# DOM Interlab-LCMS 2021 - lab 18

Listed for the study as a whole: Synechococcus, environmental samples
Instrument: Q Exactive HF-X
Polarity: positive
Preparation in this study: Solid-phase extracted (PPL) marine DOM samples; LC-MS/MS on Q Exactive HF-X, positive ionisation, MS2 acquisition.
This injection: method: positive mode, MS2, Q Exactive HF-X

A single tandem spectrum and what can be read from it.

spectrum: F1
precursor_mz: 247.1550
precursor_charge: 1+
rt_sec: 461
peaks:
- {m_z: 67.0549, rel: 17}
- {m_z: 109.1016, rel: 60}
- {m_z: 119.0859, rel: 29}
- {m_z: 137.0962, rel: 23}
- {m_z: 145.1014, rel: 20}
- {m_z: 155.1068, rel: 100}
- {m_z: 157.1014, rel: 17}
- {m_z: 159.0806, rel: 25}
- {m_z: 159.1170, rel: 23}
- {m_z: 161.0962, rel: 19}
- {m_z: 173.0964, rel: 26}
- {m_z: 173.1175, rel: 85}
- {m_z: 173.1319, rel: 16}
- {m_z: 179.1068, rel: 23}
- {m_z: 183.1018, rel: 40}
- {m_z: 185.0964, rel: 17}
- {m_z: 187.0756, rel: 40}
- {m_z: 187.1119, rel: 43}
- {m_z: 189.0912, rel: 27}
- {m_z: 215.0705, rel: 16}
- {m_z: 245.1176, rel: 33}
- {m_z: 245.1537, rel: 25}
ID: The ion is C12H23O5+. This ion alone may not settle the call.
Fragment ions: 183.1018 = C10H15O3+ (C2H8O2 lost) | 179.1068 = C11H15O2+ (CH8O3 lost) | 173.1175 = C9H17O3+ (C3H6O2 lost) | 161.0962 = C11H13O+ (CH10O4 lost) | 159.0806 = C11H11O+ (CH12O4 lost) | 157.1014 = C12H13+ (H10O5 lost) | 155.1068 = C9H15O2+ (C3H8O3 lost) | 145.1014 = C11H13+ | 137.0962 = C9H13O+ | 119.0859 = C9H11+ | 109.1016 = C8H13+ | 67.0549 = C5H7+
